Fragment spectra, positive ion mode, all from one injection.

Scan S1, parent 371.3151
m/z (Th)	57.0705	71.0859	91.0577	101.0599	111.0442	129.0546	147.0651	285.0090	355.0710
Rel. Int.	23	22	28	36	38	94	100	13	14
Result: C22H42O4, seen as [M+H]+. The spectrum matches Di(2-ethylhexyl) adipate, CCCCC(CC)COC(=O)CCCCC(=O)OCC(CC)CCCC (MSI level 2). Retention 1476 s.
Fragment ions: 147.0651 C6H11O4+; 129.0546 C6H9O3+; 111.0442 C6H7O2+; 101.0599 C5H9O2+; 71.0859 C5H11+; 57.0705 C4H9+ (*CCCC)

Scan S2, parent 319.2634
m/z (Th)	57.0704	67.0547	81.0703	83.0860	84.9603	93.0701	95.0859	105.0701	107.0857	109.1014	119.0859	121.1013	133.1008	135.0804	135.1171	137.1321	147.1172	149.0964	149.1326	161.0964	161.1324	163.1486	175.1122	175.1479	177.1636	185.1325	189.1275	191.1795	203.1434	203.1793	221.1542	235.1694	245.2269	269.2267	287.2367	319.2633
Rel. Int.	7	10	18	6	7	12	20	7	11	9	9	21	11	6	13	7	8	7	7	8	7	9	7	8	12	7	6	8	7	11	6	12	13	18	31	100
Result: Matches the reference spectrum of FA 20:4 methyl ester: C21H34O2, ion [M+H]+. Double-bond position and branching are not determined. Retention 1482 s.
Fragment ions: 319.2633 C21H35O2+ (precursor); 287.2367 C20H31O+ (CH4O lost); 269.2267 C20H29+ (CH6O2 lost); 245.2269 C18H29+ (C3H6O2 lost); 235.1694 C15H23O2+ (C6H12 lost); 221.1542 C14H21O2+ (C7H14 lost); 203.1793 C15H23+; 203.1434 C14H19O+; 191.1795 C14H23+; 189.1275 C13H17O+; 177.1636 C13H21+; 175.1479 C13H19+; 175.1122 C12H15O+; 163.1486 C12H19+; 161.1324 C12H17+; 161.0964 C11H13O+; 149.1326 C11H17+; 149.0964 C10H13O+; 147.1172 C11H15+; 137.1321 C10H17+; 135.1171 C10H15+; 135.0804 C9H11O+; 133.1008 C10H13+; 121.1013 C9H13+; 119.0859 C9H11+; 109.1014 C8H13+; 107.0857 C8H11+; 105.0701 C8H9+; 95.0859 C7H11+; 93.0701 C7H9+

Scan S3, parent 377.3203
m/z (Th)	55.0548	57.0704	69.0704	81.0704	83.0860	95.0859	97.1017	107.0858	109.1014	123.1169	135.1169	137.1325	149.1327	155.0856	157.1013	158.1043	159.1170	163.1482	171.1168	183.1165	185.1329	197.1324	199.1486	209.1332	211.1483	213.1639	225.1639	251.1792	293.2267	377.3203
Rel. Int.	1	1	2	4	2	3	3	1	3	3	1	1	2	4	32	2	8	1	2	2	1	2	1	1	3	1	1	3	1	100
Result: Ion formula C28H41+; adduct and structure open. Likely class: Steroids and steroid derivatives. Confidence 0.93. Retention 1483 s.
Fragment ions: 377.3203 C28H41+ (precursor); 293.2267 C22H29+ (C6H12 lost); 251.1792 C19H23+; 225.1639 C17H21+; 211.1483 C16H19+; 197.1324 C15H17+; 183.1165 C14H15+; 171.1168 C13H15+; 159.1170 C12H15+; 157.1013 C12H13+; 155.0856 C12H11+; 149.1327 C11H17+; 123.1169 C9H15+; 109.1014 C8H13+; 97.1017 C7H13+; 95.0859 C7H11+; 83.0860 C6H11+; 81.0704 C6H9+; 69.0704 C5H9+; 57.0704 C4H9+; 55.0548 C4H7+

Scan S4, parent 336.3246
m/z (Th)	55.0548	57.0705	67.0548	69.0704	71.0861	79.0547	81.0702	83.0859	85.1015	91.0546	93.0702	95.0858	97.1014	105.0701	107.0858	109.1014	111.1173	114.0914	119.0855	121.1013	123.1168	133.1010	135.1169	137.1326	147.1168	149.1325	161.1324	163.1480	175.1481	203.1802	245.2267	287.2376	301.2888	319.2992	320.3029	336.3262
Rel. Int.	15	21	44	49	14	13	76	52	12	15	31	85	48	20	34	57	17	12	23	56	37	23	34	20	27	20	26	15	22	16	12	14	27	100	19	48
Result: Ion C22H42NO+, likely [M+H]+ of C22H41NO; structure open. Confidence 0.93. Retention 1486 s.
Fragment ions: 336.3262 C22H42NO+ (precursor); 319.2992 C22H39O+ (NH3 lost); 301.2888 C22H37+ (H2O + NH3 lost); 175.1481 C13H19+; 163.1480 C12H19+; 161.1324 C12H17+; 149.1325 C11H17+; 147.1168 C11H15+; 137.1326 C10H17+; 135.1169 C10H15+; 133.1010 C10H13+; 123.1168 C9H15+; 121.1013 C9H13+; 119.0855 C9H11+; 114.0914 C6H12NO+; 111.1173 C8H15+; 109.1014 C8H13+; 107.0858 C8H11+; 105.0701 C8H9+; 97.1014 C7H13+; 95.0858 C7H11+; 93.0702 C7H9+; 91.0546 C7H7+; 85.1015 C6H13+; 83.0859 C6H11+; 81.0702 C6H9+; 79.0547 C6H7+; 71.0861 C5H11+; 69.0704 C5H9+; 67.0548 C5H7+; 57.0705 C4H9+; 55.0548 C4H7+

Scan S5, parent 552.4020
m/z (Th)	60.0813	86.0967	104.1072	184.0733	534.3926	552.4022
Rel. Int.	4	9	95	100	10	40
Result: lysophosphatidylcholine; LPC 20:0; C28H58NO7P; [M+H]+. Retention 1488 s.
Fragment ions: 552.4022 C28H59NO7P+ (precursor); 534.3926 C28H57NO6P+ (H2O lost); 184.0733 C5H15NO4P+; 104.1072 C5H14NO+; 86.0967 C5H12N+; 60.0813 C3H10N+

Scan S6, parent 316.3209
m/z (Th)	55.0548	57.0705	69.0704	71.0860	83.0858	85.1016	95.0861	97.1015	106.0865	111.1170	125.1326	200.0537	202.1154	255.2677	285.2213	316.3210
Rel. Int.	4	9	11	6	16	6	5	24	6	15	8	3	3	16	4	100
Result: Ion formula C19H42NO2+; adduct and structure open. Confidence 0.94. Retention 1491 s.
Fragment ions: 316.3210 C19H42NO2+ (precursor); 255.2677 C17H35O+ (C2H7NO lost); 125.1326 C9H17+; 111.1170 C8H15+; 97.1015 C7H13+; 95.0861 C7H11+; 85.1016 C6H13+; 83.0858 C6H11+; 71.0860 C5H11+; 69.0704 C5H9+; 57.0705 C4H9+; 55.0548 C4H7+

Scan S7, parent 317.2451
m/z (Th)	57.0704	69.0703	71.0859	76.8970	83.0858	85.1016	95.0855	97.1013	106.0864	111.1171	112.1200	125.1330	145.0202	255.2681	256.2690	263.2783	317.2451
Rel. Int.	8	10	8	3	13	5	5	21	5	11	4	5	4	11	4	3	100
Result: Ion formula C19H34NaO2+; adduct and structure open. Another ion of the same compound would help confirm this. Confidence 0.93. Retention 1493 s.
Fragment ions: 317.2451 C19H34NaO2+ (precursor); 125.1330 C9H17+; 111.1171 C8H15+; 97.1013 C7H13+; 95.0855 C7H11+; 85.1016 C6H13+; 83.0858 C6H11+; 71.0859 C5H11+; 69.0703 C5H9+; 57.0704 C4H9+

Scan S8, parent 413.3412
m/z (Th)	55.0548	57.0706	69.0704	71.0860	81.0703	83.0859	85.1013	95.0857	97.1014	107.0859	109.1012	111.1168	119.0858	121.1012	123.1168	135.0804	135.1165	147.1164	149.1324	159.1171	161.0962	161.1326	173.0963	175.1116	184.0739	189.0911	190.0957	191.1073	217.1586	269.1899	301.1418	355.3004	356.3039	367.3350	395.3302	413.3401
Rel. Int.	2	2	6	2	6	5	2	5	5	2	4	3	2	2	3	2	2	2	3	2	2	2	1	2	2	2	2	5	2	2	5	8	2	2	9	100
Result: Ion formula C28H45O2+; adduct and structure open. Confidence 0.99. Retention 1498 s.
Fragment ions: 413.3401 C28H45O2+ (precursor); 395.3302 C28H43O+ (H2O lost); 355.3004 C25H39O+ (C3H6O lost); 269.1899 C19H25O+; 217.1586 C15H21O+; 191.1073 C12H15O2+; 189.0911 C12H13O2+; 175.1116 C12H15O+; 173.0963 C12H13O+; 161.1326 C12H17+; 161.0962 C11H13O+; 159.1171 C12H15+; 149.1324 C11H17+; 147.1164 C11H15+; 135.1165 C10H15+; 135.0804 C9H11O+; 123.1168 C9H15+; 121.1012 C9H13+; 119.0858 C9H11+; 111.1168 C8H15+; 109.1012 C8H13+; 107.0859 C8H11+; 97.1014 C7H13+; 95.0857 C7H11+; 85.1013 C6H13+; 83.0859 C6H11+; 81.0703 C6H9+; 71.0860 C5H11+; 69.0704 C5H9+; 57.0706 C4H9+; 55.0548 C4H7+

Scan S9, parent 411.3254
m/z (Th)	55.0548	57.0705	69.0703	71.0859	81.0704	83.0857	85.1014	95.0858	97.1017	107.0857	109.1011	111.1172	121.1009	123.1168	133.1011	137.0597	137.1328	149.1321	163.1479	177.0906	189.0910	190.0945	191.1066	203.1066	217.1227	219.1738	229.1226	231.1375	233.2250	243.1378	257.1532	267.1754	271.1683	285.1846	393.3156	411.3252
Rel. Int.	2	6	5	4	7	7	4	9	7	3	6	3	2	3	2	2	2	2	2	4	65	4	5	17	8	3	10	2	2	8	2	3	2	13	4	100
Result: Ion formula C28H43O2+; adduct and structure open. Confidence 0.99. Retention 1499 s.
Structure candidates for C28H42O2 [M+H]+, most likely first: CC(C)C(C)CCC(C)C1CCC2C3=C(CCC21C)C1(C)CCC(=O)CC1=CC3=O (in silico) (0.08); CC(C)C(C)CCC(C)C1CCC2C3=CC(=O)C4=CC(=O)CCC4(C)C3CCC21C (in silico) (0.05); C=C(CCC(C)C1CCC2C3CCC4=CC(O)=CC(=O)C4(C)C3CCC12C)C(C)C (0.05); none of these (0.82)
Fragment ions: 411.3252 C28H43O2+ (precursor); 393.3156 C28H41O+ (H2O lost); 285.1846 C19H25O2+; 267.1754 C19H23O+; 243.1378 C16H19O2+; 229.1226 C15H17O2+; 219.1738 C15H23O+; 217.1227 C14H17O2+; 203.1066 C13H15O2+; 191.1066 C12H15O2+; 189.0910 C12H13O2+; 177.0906 C11H13O2+; 123.1168 C9H15+; 111.1172 C8H15+; 109.1011 C8H13+; 107.0857 C8H11+; 97.1017 C7H13+; 95.0858 C7H11+; 85.1014 C6H13+; 83.0857 C6H11+; 81.0704 C6H9+; 71.0859 C5H11+; 69.0703 C5H9+; 57.0705 C4H9+

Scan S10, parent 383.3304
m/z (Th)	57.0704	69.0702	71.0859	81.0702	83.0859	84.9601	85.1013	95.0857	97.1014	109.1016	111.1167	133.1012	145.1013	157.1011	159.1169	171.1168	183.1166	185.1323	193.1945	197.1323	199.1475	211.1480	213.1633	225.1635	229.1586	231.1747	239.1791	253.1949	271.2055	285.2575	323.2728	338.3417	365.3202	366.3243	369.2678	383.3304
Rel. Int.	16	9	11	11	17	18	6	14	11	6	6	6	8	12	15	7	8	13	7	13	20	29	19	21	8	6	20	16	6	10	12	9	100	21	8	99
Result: Ion formula C27H43O+; adduct and structure open. Confidence 1.00. Retention 1505 s.
Structure candidates, most likely first: CC(C)CCCC(C)C1CC=C2C3=C(CCC21C)C1(C)CCC(O)CC1=CC3 as [M+H]+ (0.08); CC(C)CCCC(C)C1CCC2C3C(O)C=C4CC(O)CCC4(C)C3CC(O)C12C as [M+H-2H2O]+ (0.06); none of these (0.86)
Fragment ions: 383.3304 C27H43O+ (precursor); 365.3202 C27H41+ (H2O lost); 323.2728 C24H35+ (C3H8O lost); 285.2575 C21H33+ (C6H10O lost); 271.2055 C19H27O+; 253.1949 C19H25+; 239.1791 C18H23+; 231.1747 C16H23O+; 229.1586 C16H21O+; 225.1635 C17H21+; 213.1633 C16H21+; 211.1480 C16H19+; 199.1475 C15H19+; 197.1323 C15H17+; 193.1945 C14H25+; 185.1323 C14H17+; 183.1166 C14H15+; 171.1168 C13H15+; 159.1169 C12H15+; 157.1011 C12H13+; 145.1013 C11H13+; 133.1012 C10H13+; 111.1167 C8H15+; 109.1016 C8H13+; 97.1014 C7H13+; 95.0857 C7H11+; 85.1013 C6H13+; 83.0859 C6H11+; 81.0702 C6H9+; 71.0859 C5H11+; 69.0702 C5H9+; 57.0704 C4H9+

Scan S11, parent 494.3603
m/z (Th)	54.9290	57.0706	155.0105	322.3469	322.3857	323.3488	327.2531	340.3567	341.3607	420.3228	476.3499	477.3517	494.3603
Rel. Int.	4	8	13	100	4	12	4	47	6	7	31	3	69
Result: C25H52NO6P, [M+H]+: LPE O-20:1 or an isomer (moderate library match). The chain is known only by its carbons and double bonds. Retention 1525 s.
Fragment ions: 494.3603 C25H53NO6P+ (precursor); 476.3499 C25H51NO5P+ (H2O lost); 420.3228 C22H47NO4P+ (C3H6O2 lost); 340.3567 C22H46NO+; 322.3469 C22H44N+; 155.0105 C3H8O5P+

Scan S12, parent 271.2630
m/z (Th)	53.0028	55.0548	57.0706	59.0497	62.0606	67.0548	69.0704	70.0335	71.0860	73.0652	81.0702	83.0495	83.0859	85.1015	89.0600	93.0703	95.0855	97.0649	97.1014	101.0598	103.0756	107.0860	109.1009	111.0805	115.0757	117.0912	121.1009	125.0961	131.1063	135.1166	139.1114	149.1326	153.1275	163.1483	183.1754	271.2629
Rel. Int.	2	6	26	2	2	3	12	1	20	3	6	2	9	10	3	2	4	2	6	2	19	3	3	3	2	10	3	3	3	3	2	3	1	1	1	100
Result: Ion formula C17H35O2+; adduct and structure open. Confidence 1.00. Retention 1539 s.
Fragment ions: 271.2629 C17H35O2+ (precursor); 183.1754 C12H23O+ (C5H12O lost); 149.1326 C11H17+; 139.1114 C9H15O+; 135.1166 C10H15+; 131.1063 C7H15O2+; 125.0961 C8H13O+; 121.1009 C9H13+; 117.0912 C6H13O2+; 115.0757 C6H11O2+; 111.0805 C7H11O+; 109.1009 C8H13+; 107.0860 C8H11+; 103.0756 C5H11O2+; 101.0598 C5H9O2+; 97.1014 C7H13+; 97.0649 C6H9O+; 95.0855 C7H11+; 93.0703 C7H9+; 85.1015 C6H13+; 83.0859 C6H11+; 83.0495 C5H7O+; 81.0702 C6H9+; 73.0652 C4H9O+; 71.0860 C5H11+; 69.0704 C5H9+; 67.0548 C5H7+; 59.0497 C3H7O+; 57.0706 C4H9+; 55.0548 C4H7+

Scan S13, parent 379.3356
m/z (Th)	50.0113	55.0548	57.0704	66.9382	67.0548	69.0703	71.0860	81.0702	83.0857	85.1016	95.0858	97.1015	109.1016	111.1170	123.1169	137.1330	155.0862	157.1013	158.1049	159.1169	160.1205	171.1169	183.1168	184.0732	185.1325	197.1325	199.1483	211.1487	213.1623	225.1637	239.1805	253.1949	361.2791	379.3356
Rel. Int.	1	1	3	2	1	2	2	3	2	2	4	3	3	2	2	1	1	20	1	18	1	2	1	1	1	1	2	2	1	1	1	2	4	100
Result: Ion formula C28H43+; adduct and structure open. Confidence 0.93. Retention 1539 s.
Structure candidates, most likely first: Cc1c2c(cc3c1CCC1(C)C3CCC1C(C)CCC(C)C(C)C)CC(O)CC2 as [M+H-H2O]+ (0.11); CC(C)C(C)CCC(C)C1CCC2C3=C(CCC21C)C1(C)CCC(O)CC1=CC3O as [M+H-2H2O]+ (in silico) (0.05); none of these (0.84)
Fragment ions: 379.3356 C28H43+ (precursor); 253.1949 C19H25+; 239.1805 C18H23+; 225.1637 C17H21+; 211.1487 C16H19+; 199.1483 C15H19+; 197.1325 C15H17+; 185.1325 C14H17+; 183.1168 C14H15+; 171.1169 C13H15+; 159.1169 C12H15+; 157.1013 C12H13+; 155.0862 C12H11+; 137.1330 C10H17+; 123.1169 C9H15+; 111.1170 C8H15+; 109.1016 C8H13+; 97.1015 C7H13+; 95.0858 C7H11+; 85.1016 C6H13+; 83.0857 C6H11+; 81.0702 C6H9+; 71.0860 C5H11+; 69.0703 C5H9+; 57.0704 C4H9+

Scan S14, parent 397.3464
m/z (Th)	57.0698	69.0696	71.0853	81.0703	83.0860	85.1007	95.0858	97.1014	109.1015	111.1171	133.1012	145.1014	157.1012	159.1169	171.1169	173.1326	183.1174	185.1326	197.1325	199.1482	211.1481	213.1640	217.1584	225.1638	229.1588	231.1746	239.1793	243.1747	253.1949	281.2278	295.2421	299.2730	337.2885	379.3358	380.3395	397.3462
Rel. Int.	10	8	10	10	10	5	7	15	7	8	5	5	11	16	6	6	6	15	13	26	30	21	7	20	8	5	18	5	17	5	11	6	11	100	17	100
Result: Ion formula C28H45O+; adduct and structure open. Confidence 1.00. Retention 1541 s.
Fragment ions: 397.3462 C28H45O+ (precursor); 379.3358 C28H43+ (H2O lost); 337.2885 C25H37+ (C3H8O lost); 299.2730 C22H35+ (C6H10O lost); 295.2421 C22H31+; 281.2278 C21H29+; 253.1949 C19H25+; 243.1747 C17H23O+; 239.1793 C18H23+; 231.1746 C16H23O+; 229.1588 C16H21O+; 225.1638 C17H21+; 217.1584 C15H21O+; 213.1640 C16H21+; 211.1481 C16H19+; 199.1482 C15H19+; 197.1325 C15H17+; 185.1326 C14H17+; 183.1174 C14H15+; 173.1326 C13H17+; 171.1169 C13H15+; 159.1169 C12H15+; 157.1012 C12H13+; 145.1014 C11H13+; 133.1012 C10H13+; 111.1171 C8H15+; 109.1015 C8H13+; 97.1014 C7H13+; 95.0858 C7H11+; 85.1007 C6H13+; 83.0860 C6H11+; 81.0703 C6H9+; 71.0853 C5H11+; 69.0696 C5H9+; 57.0698 C4H9+

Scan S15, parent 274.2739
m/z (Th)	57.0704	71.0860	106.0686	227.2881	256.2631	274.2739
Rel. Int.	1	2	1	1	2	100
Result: Ion formula C16H36NO2+; adduct and structure open. Confidence 1.00. Retention 1544 s.
Fragment ions: 274.2739 C16H36NO2+ (precursor); 256.2631 C16H34NO+ (H2O lost); 71.0860 C5H11+; 57.0704 C4H9+

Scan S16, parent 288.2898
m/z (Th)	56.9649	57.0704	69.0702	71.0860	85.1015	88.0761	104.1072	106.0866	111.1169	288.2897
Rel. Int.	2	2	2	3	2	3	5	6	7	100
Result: Ion formula C17H38NO2+; adduct and structure open. Likely class: Fatty Acyls. Confidence 1.00. Retention 1545 s.
Fragment ions: 288.2897 C17H38NO2+ (precursor); 111.1169 C8H15+; 85.1015 C6H13+; 71.0860 C5H11+; 69.0702 C5H9+; 57.0704 C4H9+

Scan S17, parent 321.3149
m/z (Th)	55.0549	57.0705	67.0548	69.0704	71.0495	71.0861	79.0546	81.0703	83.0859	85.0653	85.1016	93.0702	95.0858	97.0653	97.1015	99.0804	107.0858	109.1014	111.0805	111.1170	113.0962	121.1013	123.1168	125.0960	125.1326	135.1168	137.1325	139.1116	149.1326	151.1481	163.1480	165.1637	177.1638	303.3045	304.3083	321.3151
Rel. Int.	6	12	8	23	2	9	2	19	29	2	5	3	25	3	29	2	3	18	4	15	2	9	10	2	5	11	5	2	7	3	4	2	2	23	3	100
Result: Ion formula C22H41O+; adduct and structure open. Possibly formed in the source. Confidence 1.00. Retention 1552 s.
Fragment ions: 321.3151 C22H41O+ (precursor); 303.3045 C22H39+ (H2O lost); 177.1638 C13H21+; 165.1637 C12H21+; 163.1480 C12H19+; 151.1481 C11H19+; 149.1326 C11H17+; 139.1116 C9H15O+; 137.1325 C10H17+; 135.1168 C10H15+; 125.1326 C9H17+; 125.0960 C8H13O+; 123.1168 C9H15+; 121.1013 C9H13+; 113.0962 C7H13O+; 111.1170 C8H15+; 111.0805 C7H11O+; 109.1014 C8H13+; 107.0858 C8H11+; 99.0804 C6H11O+; 97.1015 C7H13+; 97.0653 C6H9O+; 95.0858 C7H11+; 93.0702 C7H9+; 85.1016 C6H13+; 85.0653 C5H9O+; 83.0859 C6H11+; 81.0703 C6H9+; 79.0546 C6H7+; 71.0861 C5H11+; 71.0495 C4H7O+; 69.0704 C5H9+; 67.0548 C5H7+; 57.0705 C4H9+; 55.0549 C4H7+

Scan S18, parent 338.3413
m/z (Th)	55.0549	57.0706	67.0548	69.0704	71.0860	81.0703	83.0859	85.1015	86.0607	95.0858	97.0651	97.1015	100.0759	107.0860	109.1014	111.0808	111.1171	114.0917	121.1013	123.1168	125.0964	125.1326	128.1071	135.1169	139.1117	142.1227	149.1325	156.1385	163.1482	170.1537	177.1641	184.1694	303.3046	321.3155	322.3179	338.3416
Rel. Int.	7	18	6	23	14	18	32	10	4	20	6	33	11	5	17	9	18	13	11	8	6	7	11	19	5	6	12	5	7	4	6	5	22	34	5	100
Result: Ion formula C22H44NO+; adduct and structure open. Possibly formed in the source. Confidence 1.00. Retention 1554 s.
Fragment ions: 338.3416 C22H44NO+ (precursor); 321.3155 C22H41O+ (NH3 lost); 303.3046 C22H39+ (H2O + NH3 lost); 184.1694 C11H22NO+; 177.1641 C13H21+; 170.1537 C10H20NO+; 163.1482 C12H19+; 156.1385 C9H18NO+; 149.1325 C11H17+; 142.1227 C8H16NO+; 139.1117 C9H15O+; 135.1169 C10H15+; 128.1071 C7H14NO+; 125.1326 C9H17+; 125.0964 C8H13O+; 123.1168 C9H15+; 121.1013 C9H13+; 114.0917 C6H12NO+; 111.1171 C8H15+; 111.0808 C7H11O+; 109.1014 C8H13+; 107.0860 C8H11+; 100.0759 C5H10NO+; 97.1015 C7H13+; 97.0651 C6H9O+; 95.0858 C7H11+; 86.0607 C4H8NO+; 85.1015 C6H13+; 83.0859 C6H11+; 81.0703 C6H9+; 71.0860 C5H11+; 69.0704 C5H9+; 67.0548 C5H7+; 57.0706 C4H9+; 55.0549 C4H7+

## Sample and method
Organism or sample type: Pavona decussata
MS platform: ThermoTM Q-ExactiveTM mass spectrometer
Preparation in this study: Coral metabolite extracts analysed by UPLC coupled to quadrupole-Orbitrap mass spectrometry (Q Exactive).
Study design: Thermal stress bleaching of the coral Pavona decussata was modelled by heating aquarium water from 26 C to 35 C. Metabolite extracts were compared between groups by LC-MS.
This injection: material: coral
Data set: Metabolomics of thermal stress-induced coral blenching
